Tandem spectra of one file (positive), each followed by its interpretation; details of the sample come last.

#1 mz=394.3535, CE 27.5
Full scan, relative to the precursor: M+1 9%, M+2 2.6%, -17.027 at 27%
52.9005 → 27
57.0707 → 141 <C4H9+>
64.9239 → 21
66.0906 → 120
66.0925 → 75
69.0705 → 61 <C5H9+>
71.0863 → 184 <C5H11+>
73.0655 → 39
80.9486 → 63
85.1019 → 133 <C6H13+>
89.0604 → 999
96.9641 → 95
97.9105 → 26
99.1175 → 29
102.0154 → 23
106.8501 → 29
107.0708 → 158 <C4H11O3+>
121.1228 → 53
121.8326 → 27
131.1073 → 25
133.0862 → 744
149.1175 → 185 <C7H17O3+>
151.0967 → 163 <C6H15O4+>
164.9211 → 61
177.1126 → 115
195.1230 → 794 <C8H19O5+>
216.2102 → 29
224.8768 → 46
251.0475 → 42
264.1696 → 26
293.2485 → 30
351.7754 → 29
368.7001 → 28
Annotation: C21H48NO5+; most likely C21H44O5 as [M+NH4]+. No structure assigned. RT = 3.9 min.
Structure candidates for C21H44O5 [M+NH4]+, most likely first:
  2-[2-[2-(2-tridecoxyethoxy)ethoxy]ethoxy]ethanol, CCCCCCCCCCCCCOCCOCCOCCOCCO (0.09)
  2-[2-[2-(2-tridecan-7-yloxyethoxy)ethoxy]ethoxy]ethanol, CCCCCCC(CCCCCC)OCCOCCOCCOCCO (0.06)
  CCCCCCCCCCCC(C)OCCOCCOCCOCCO (in silico) (0.04)
  none of these (0.81)

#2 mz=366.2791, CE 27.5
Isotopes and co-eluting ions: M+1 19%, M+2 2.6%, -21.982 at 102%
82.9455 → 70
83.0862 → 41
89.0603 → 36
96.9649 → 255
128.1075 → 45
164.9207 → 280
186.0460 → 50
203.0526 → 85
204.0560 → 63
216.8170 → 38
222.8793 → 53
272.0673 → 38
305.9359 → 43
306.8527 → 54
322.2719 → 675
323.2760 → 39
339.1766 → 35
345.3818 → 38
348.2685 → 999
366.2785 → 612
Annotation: Unknown. RT = 4.2 min

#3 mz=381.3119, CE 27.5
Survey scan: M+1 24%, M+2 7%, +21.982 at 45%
57.0708 → 33
71.0863 → 32
85.1018 → 21
95.0861 → 31
125.0714 → 35
126.0554 → 364 <C6H8NO2+>
143.0818 → 999 <C6H11N2O2+>
Annotation: C22H41N2O3+; most likely C22H40N2O3 as [M+H]+. No structure assigned. RT = 3.9 min.
Structure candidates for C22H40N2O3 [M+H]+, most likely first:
  CCCCCCCCCCCCCCCC(=O)NCCN1C(=O)CCC1=O (in silico) (0.22)
  none of these (0.78)

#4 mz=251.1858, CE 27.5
53.0394 → 60 <C4H5+>
57.0344 → 89 <C3H5O+>
57.0708 → 136 <C4H9+>
59.0500 → 999 <C3H7O+>
61.0656 → 55 <C3H9O+>
67.0550 → 42 <C5H7+>
69.0707 → 44 <C5H9+>
71.0863 → 53 <C5H11+>
75.0449 → 59 <C3H7O2+>
80.9484 → 39
81.0706 → 92 <C6H9+>
83.0862 → 87 <C6H11+>
85.1018 → 41 <C6H13+>
89.0603 → 377 <C4H9O2+>
93.0705 → 55 <C7H9+>
95.0497 → 93 <C6H7O+>
95.0862 → 91 <C7H11+>
96.9650 → 38
98.9848 → 277
101.0966 → 362 <C6H13O+>
107.0860 → 55 <C8H11+>
109.1015 → 63 <C8H13+>
117.0914 → 192 <C6H13O2+>
119.1070 → 49 <C6H15O2+>
121.1014 → 76 <C9H13+>
121.1226 → 45
133.0862 → 88 <C6H13O3+>
135.0807 → 51 <C9H11O+>
139.0426 → 55
149.0964 → 37
149.1176 → 69 <C7H17O3+>
153.0700 → 193
159.0420 → 94
215.1800 → 47
233.0366 → 103
233.1905 → 72
Annotation: C12H27O5+; most likely C12H26O5 as [M+H]+. No structure assigned. RT = 4.2 min

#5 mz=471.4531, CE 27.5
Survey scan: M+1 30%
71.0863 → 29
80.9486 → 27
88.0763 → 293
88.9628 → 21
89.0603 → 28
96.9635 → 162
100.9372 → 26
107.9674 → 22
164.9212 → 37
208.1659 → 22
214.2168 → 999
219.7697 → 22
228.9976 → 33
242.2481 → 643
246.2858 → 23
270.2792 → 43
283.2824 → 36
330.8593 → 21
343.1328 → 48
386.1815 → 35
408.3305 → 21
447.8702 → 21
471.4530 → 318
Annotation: Unassigned. RT = 3.9 min

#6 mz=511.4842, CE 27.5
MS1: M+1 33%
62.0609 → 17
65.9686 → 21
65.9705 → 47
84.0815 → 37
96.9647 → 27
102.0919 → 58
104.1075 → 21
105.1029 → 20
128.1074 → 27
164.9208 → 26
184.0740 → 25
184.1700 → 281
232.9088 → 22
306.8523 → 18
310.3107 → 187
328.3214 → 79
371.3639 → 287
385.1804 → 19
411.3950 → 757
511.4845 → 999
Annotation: No confident match or formula. RT = 4.0 min

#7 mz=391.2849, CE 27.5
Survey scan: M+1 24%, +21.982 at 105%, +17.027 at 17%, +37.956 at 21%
57.0708 → 238 <C4H9+>
61.0656 → 24
69.0707 → 46 <C5H9+>
71.0864 → 282 <C5H11+>
80.9485 → 28
83.0861 → 23
85.1017 → 43 <C6H13+>
87.0447 → 23
87.0810 → 55 <C5H11O+>
89.0604 → 843
90.9772 → 40
96.9630 → 66
107.0708 → 139 <C4H11O3+>
107.9672 → 55
121.1227 → 37
130.0865 → 27
133.0862 → 592
149.0237 → 999 <C8H5O3+>
149.1176 → 149 <C7H17O3+>
151.0965 → 76 <C6H15O4+>
164.9208 → 109
167.0342 → 191 <C8H7O4+>
167.1280 → 26
177.1123 → 75
180.8950 → 47
191.0706 → 202 <C11H11O3+>
195.1231 → 305
209.0811 → 252 <C11H13O4+>
306.8521 → 110
391.2814 → 28 <C24H39O4+ (precursor)>
Annotation: The ion is C24H39O4+. RT = 4.3 min

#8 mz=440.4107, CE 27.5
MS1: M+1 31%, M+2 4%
57.0707 → 57 <C4H9+>
58.0659 → 38
62.0609 → 185 <C2H8NO+>
81.0706 → 56 <C6H9+>
83.0862 → 27
84.0815 → 25
85.0655 → 38
89.0603 → 49
90.9773 → 26
96.9622 → 27
96.9656 → 55
102.0919 → 374 <C5H12NO+>
123.1172 → 119 <C9H15+>
133.0863 → 46
140.1436 → 44 <C9H18N+>
164.9211 → 24
184.1698 → 21
283.2635 → 354 <C18H35O2+>
300.2902 → 236 <C18H38NO2+>
340.3214 → 999 <C21H42NO2+>
341.3053 → 50
372.1663 → 48
384.3475 → 34
440.4106 → 893 <C27H54NO3+ (precursor)>
Annotation: C27H54NO3+; most likely C27H53NO3 as [M+H]+. No structure assigned. Likely class: Fatty Acyls. RT = 4.1 min.
Structure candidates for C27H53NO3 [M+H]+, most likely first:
  CCCCCCCCCCCCCCCC(=O)OCCN1C(C)(C)CC(O)CC1(C)C (in silico) (0.20)
  none of these (0.80)

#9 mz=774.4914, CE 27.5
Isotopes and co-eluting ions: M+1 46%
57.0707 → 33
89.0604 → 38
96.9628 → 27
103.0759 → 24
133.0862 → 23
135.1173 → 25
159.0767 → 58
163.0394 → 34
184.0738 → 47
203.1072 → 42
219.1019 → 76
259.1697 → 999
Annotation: No annotation. RT = 4.2 min

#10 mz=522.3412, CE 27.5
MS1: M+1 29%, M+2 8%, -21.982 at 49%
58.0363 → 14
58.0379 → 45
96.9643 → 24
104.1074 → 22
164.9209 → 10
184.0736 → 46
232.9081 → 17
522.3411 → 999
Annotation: No confident match or formula. RT = 4.2 min

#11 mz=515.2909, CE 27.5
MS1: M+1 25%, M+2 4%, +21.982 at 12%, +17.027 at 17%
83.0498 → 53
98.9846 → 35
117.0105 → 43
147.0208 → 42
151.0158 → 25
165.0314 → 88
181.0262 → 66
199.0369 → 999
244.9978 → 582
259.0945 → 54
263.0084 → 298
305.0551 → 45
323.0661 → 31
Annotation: Unassigned. RT = 4.1 min

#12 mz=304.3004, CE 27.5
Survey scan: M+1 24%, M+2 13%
57.0707 → 10
58.0660 → 86 <C3H8N+>
58.9693 → 7
59.0500 → 11
59.0755 → 8
68.9661 → 7
82.0658 → 9
82.9455 → 15
90.9771 → 21
91.0549 → 296 <C7H7+>
96.9640 → 51
111.1172 → 19 <C8H15+>
164.9206 → 12
182.0853 → 9
182.1181 → 116
194.1967 → 7
212.2375 → 198 <C14H30N+ loss of C7H8>
218.1202 → 7
225.9531 → 9
249.9397 → 8
304.3003 → 999 <C21H38N+ (precursor)>
Annotation: [M]+ of C21H38N: Benzododecinium, CCCCCCCCCCCC[N+](C)(C)Cc1ccccc1, or an isomer much like it. RT = 4.1 min.
Structure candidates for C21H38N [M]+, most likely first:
  Benzododecinium, CCCCCCCCCCCC[N+](C)(C)Cc1ccccc1 (0.98)
  none of these (0.02)

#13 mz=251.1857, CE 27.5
57.0345 → 83 <C3H5O+>
57.0708 → 175 <C4H9+>
59.0500 → 999 <C3H7O+>
67.0549 → 70 <C5H7+>
71.0863 → 62 <C5H11+>
75.0447 → 87 <C3H7O2+>
80.9484 → 68
81.0705 → 98 <C6H9+>
83.0862 → 139 <C6H11+>
86.0971 → 64
89.0603 → 406 <C4H9O2+>
93.0706 → 75 <C7H9+>
95.0498 → 124 <C6H7O+>
95.0861 → 116 <C7H11+>
96.9637 → 50
98.9847 → 329
99.0811 → 53 <C6H11O+>
101.0966 → 463 <C6H13O+>
107.0707 → 58 <C4H11O3+>
107.0860 → 92 <C8H11+>
109.1016 → 106 <C8H13+>
117.0915 → 234 <C6H13O2+>
119.1071 → 59 <C6H15O2+>
121.1016 → 92 <C9H13+>
121.1227 → 55
133.0863 → 128 <C6H13O3+>
135.0806 → 51 <C9H11O+>
137.0964 → 56 <C9H13O+>
139.0427 → 54
149.0964 → 58 <C10H13O+>
149.1173 → 105 <C7H17O3+>
152.0623 → 52
153.0702 → 234
159.0420 → 111
233.0368 → 167
233.1908 → 81
Annotation: C12H27O5+; most likely C12H26O5 as [M+H]+. No structure assigned. RT = 4.0 min

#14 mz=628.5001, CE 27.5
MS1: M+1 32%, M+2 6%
57.0708 → 269 <C4H9+>
67.0549 → 28
69.0707 → 85 <C5H9+>
71.0863 → 351 <C5H11+>
73.0654 → 71 <C4H9O+>
81.0704 → 28
83.0861 → 59 <C6H11+>
85.1018 → 202 <C6H13+>
87.0447 → 74 <C4H7O2+>
87.0811 → 40 <C5H11O+>
89.0603 → 999 <C4H9O2+>
95.0861 → 74 <C7H11+>
96.9623 → 70
96.9658 → 77
97.1017 → 98 <C7H13+>
99.1173 → 50 <C7H15+>
107.0707 → 74 <C4H11O3+>
109.1017 → 41 <C8H13+>
111.1173 → 59 <C8H15+>
113.1325 → 24
117.0914 → 43 <C6H13O2+>
121.1229 → 36
123.1172 → 32
125.1327 → 24
130.0866 → 34
133.0862 → 655 <C6H13O3+>
149.1175 → 230 <C7H17O3+>
164.9204 → 34
175.0969 → 27
177.1126 → 156 <C8H17O4+>
220.9339 → 24
229.0513 → 27
288.9219 → 90
313.2744 → 193 <C19H37O3+>
355.2845 → 68
593.5128 → 53
Annotation: C32H70NO10+; most likely C32H66O10 as [M+NH4]+. No structure assigned. RT = 4.0 min.
Structure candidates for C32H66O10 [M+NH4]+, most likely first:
  CCCCCCCCCCCCCCOCCOCCOCCOCCOCCOCCOCCOCCOCCO (0.50)
  none of these (0.50)

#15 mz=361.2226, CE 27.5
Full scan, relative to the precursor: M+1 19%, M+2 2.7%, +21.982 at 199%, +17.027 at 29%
57.0707 → 37 <C4H9+ (piece *CCCC)>
129.0186 → 999 <C5H5O4+>
157.0135 → 72 <C6H5O5+>
185.0812 → 422 <C9H13O4+>
189.0761 → 41
245.1387 → 68
Annotation: C18H32O7, seen as [M+H]+. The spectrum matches Tributyl citrate, CCCCOC(=O)CC(O)(CC(=O)OCCCC)C(=O)OCCCC (MSI level 2). RT = 4.1 min

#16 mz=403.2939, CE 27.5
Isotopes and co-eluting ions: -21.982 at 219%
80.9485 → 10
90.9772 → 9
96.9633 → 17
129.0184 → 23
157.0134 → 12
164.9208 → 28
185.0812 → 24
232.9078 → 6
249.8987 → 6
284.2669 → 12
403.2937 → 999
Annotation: No confident match or formula. RT = 4.1 min

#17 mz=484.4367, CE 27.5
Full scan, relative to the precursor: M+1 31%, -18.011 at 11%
57.0708 → 32
58.0660 → 27
59.0500 → 49 <C3H7O+>
62.0609 → 87 <C2H8NO+>
67.0552 → 27
73.0292 → 237 <C3H5O2+>
81.0707 → 38
87.0448 → 37
89.0603 → 190
96.9640 → 91
97.1018 → 35
102.0919 → 69 <C5H12NO+>
102.9297 → 28
103.0759 → 61 <C5H11O2+>
104.1077 → 59 <C5H14NO+>
111.0591 → 33
123.1174 → 167 <C9H15+>
129.0913 → 67 <C7H13O2+>
133.0863 → 98
135.1173 → 47 <C10H15+>
146.0987 → 55
146.1180 → 49 <C7H16NO2+>
149.1174 → 49 <C7H17O3+>
164.9207 → 92
220.9353 → 42
222.8796 → 57
261.1269 → 34
268.7511 → 28
283.2635 → 264 <C18H35O2+>
300.2901 → 106 <C18H38NO2+>
340.3215 → 999 <C21H42NO2+>
358.1515 → 58
361.9492 → 29
366.3361 → 36
385.3319 → 71 <C23H45O4+ loss of C6H13N>
484.4379 → 559 <C29H58NO4+ (precursor)>
Annotation: The ion is C29H58NO4+. RT = 4.0 min

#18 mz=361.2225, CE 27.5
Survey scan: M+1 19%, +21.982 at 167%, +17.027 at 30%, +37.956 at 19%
57.0707 → 37 <C4H9+ (piece *CCCC)>
129.0186 → 999 <C5H5O4+>
147.0289 → 20
157.0134 → 73 <C6H5O5+>
185.0811 → 470 <C9H13O4+>
189.0759 → 42
245.1387 → 70
Annotation: Putatively Tributyl citrate (C18H32O7, [M+H]+): CCCCOC(=O)CC(O)(CC(=O)OCCCC)C(=O)OCCCC. RT = 3.9 min

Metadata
Source: Homo sapiens
MS platform: Thermo Q Exactive Orbitrap
Run details: extract: acetonitrile phase (polar lipids); clinical group: healthy; material: adipose tissue; sample source: Abdominal WAT; chromatography: Reversed phase; Thermo Accucore C18 (150 x 2.1mm,2.6um); extraction phase: ACN
Study: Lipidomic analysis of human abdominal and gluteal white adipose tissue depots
